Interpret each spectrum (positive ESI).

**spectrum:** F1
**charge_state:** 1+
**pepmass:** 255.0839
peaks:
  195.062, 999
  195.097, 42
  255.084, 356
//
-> Ion C10H16NaO6+, likely [M+Na]+ of C10H16O6; structure open. Observed at 3.5 min.
Ranked candidates for C10H16O6 [M+Na]+: 4-acetyloxyoctanedioic acid, CC(=O)OC(CCCC(=O)O)CCC(=O)O (9%); 3-(2-acetyloxypropan-2-yl)pentanedioic acid, CC(=O)OC(C)(C)C(CC(=O)O)CC(=O)O (4%); not listed (87%)

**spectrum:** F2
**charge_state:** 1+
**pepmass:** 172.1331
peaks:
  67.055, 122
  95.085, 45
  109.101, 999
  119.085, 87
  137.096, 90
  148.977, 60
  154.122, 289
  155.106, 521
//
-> Peaks explained: 155.106 C9H15O2+, 154.122 C9H16NO+, 109.101 C8H13+. Ion formula C9H18NO2+; adduct and structure open. Class: Lactones. Observed at 3.7 min.

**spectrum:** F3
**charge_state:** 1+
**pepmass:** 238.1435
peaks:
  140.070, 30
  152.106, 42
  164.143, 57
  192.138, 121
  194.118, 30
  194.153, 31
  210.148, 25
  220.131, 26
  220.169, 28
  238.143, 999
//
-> Ion formula C13H20NO3+; adduct and structure open. Observed at 3.8 min.

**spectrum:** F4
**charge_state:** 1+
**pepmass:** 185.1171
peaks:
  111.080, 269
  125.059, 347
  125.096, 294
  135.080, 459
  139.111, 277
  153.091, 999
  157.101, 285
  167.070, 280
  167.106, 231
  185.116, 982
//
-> Ion formula C10H17O3+; adduct and structure open. Observed at 3.8 min.

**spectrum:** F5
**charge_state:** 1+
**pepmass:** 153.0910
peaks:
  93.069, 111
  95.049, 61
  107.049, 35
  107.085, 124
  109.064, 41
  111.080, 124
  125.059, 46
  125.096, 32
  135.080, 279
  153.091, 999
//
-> Ion formula C9H13O2+; adduct and structure open. Possibly formed in the source. Possibly an in-source product of F4. Observed at 3.8 min.

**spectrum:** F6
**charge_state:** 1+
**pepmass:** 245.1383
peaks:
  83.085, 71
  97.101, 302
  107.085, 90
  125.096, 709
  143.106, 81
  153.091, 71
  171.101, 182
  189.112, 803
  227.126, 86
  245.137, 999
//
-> Fragment formulas: 189.112 C9H17O4+, 125.096 C8H13O+, 97.101 C7H13+. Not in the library, but it fragments like Diethyl 2-methyl-3-oxosuccinate (CCOC(=O)C(=O)C(C)C(=O)OCC) offset by +42.0470 = +C3H6. Ion C12H21O5+, neutral C12H20O5. Treat the relationship as a lead only. Observed at 4.3 min.

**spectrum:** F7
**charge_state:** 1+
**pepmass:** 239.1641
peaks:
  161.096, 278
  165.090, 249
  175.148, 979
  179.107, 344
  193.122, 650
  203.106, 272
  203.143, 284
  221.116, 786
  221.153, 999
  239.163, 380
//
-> Ion C14H23O3+, likely [M+H]+ of C14H22O3; structure open. Observed at 4.9 min.

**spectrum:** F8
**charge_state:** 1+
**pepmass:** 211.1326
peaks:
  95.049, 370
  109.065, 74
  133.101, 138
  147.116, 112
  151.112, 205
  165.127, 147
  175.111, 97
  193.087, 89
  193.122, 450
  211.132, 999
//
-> Ion C12H19O3+, likely [M+H]+ of C12H18O3; structure open. Observed at 5.0 min.

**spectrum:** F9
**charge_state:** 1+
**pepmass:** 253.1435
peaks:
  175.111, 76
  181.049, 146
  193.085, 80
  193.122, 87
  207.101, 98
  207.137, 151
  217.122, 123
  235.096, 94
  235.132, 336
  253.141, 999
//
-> Main product ions: 235.132 C14H19O3+, 217.122 C14H17O2+, 207.137 C13H19O2+, 181.049 C9H9O4+. Ion C14H21O4+, likely [M+H]+ of C14H20O4; structure open. Observed at 5.0 min.

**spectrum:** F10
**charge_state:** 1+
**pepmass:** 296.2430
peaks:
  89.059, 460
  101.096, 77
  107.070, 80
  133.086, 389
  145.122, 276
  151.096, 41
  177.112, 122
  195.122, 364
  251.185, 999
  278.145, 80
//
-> Peaks explained: 251.185 C12H27O5+, 195.122 C8H19O5+, 133.086 C6H13O3+, 89.059 C4H9O2+. Ion C14H34NO5+, likely [M+NH4]+ of C14H30O5; structure open. Observed at 5.1 min.
Ranked candidates for C14H30O5 [M+NH4]+: 1-[2-[2-[2-(2-ethoxyethoxy)ethoxy]ethoxy]ethoxy]butane, CCCCOCCOCCOCCOCCOCC (36%); not listed (64%)

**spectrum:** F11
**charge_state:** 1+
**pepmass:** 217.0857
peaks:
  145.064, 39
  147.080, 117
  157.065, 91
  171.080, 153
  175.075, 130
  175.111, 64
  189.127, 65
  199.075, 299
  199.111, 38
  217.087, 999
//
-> Ion formula C13H13O3+; adduct and structure open. Observed at 5.1 min.

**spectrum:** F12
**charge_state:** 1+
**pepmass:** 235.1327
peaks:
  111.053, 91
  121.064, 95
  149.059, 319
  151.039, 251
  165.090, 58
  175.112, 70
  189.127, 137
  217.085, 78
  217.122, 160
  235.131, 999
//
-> Ion formula C14H19O3+; adduct and structure open. Observed at 5.2 min.

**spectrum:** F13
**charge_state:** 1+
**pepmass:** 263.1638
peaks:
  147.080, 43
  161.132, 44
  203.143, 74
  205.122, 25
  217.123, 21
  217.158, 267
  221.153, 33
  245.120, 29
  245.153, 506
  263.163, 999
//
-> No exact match. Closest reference: Terrecyclic Acid, C=C1C(=O)CC2C3CCC(C(=O)O)C12CC3(C)C ([M+H]+ 249.1485), shifted by +14.0157 (+CH2). Formula C16H22O3, [M+H]+. The formula is firmer than the structure. Observed at 5.3 min.

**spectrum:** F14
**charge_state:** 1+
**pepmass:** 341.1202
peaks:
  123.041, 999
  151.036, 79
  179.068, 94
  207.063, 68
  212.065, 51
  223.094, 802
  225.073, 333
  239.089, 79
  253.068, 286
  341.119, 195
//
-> Fragment formulas: 253.068 C10H14NaO6+, 225.073 C9H14NaO5+, 223.094 C10H16NaO4+, 123.041 C5H8NaO2+. Ion C14H22NaO8+, likely [M+Na]+ of C14H22O8; structure open. Observed at 5.3 min.

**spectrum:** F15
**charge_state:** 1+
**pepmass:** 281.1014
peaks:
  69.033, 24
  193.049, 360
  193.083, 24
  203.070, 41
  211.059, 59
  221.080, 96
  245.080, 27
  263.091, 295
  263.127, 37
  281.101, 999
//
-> Ion C14H17O6+, likely [M+H]+ of C14H16O6; structure open. Observed at 5.4 min.

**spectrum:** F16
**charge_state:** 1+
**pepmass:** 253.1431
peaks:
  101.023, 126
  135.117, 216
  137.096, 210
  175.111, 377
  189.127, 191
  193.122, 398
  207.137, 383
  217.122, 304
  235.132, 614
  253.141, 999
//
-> Assigned ions: 235.132 C14H19O3+, 217.122 C14H17O2+, 207.137 C13H19O2+, 193.122 C12H17O2+, 175.111 C12H15O+, 135.117 C10H15+. Ion C14H21O4+, likely [M+H]+ of C14H20O4; structure open. Observed at 5.4 min.

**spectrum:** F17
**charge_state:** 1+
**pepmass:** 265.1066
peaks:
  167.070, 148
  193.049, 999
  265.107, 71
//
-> Assigned ions: 193.049 C10H9O4+, 167.070 C9H11O3+. Ion formula C14H17O5+; adduct and structure open. Observed at 5.7 min.

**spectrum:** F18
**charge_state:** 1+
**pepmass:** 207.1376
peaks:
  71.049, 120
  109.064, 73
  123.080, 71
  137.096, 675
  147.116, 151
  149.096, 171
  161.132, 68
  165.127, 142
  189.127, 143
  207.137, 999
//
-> Assigned ions: 189.127 C13H17O+, 165.127 C11H17O+, 149.096 C10H13O+, 147.116 C11H15+, 137.096 C9H13O+, 71.049 C4H7O+. Ion formula C13H19O2+; adduct and structure open. Observed at 5.7 min.

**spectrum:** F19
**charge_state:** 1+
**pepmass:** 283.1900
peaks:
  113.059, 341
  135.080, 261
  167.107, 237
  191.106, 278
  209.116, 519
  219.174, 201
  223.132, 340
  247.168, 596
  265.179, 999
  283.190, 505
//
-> Peaks explained: 265.179 C16H25O3+, 247.168 C16H23O2+, 209.116 C12H17O3+, 113.059 C6H9O2+. Ion formula C16H27O4+; adduct and structure open. Observed at 5.7 min.

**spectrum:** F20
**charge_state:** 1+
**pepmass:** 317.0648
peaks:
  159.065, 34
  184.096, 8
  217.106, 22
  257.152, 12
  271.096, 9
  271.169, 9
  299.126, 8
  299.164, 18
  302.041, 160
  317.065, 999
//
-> Ion formula C16H13O7+; adduct and structure open. Class: Flavonoids. Observed at 5.8 min.

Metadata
Source given for the study: environmental samples
MS platform: LTQ Orbitrap Elite
Study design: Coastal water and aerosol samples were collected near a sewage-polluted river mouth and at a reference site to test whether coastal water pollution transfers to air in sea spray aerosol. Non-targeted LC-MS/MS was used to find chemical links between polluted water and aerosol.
Sample: material: sea spray aerosol on filter
Project: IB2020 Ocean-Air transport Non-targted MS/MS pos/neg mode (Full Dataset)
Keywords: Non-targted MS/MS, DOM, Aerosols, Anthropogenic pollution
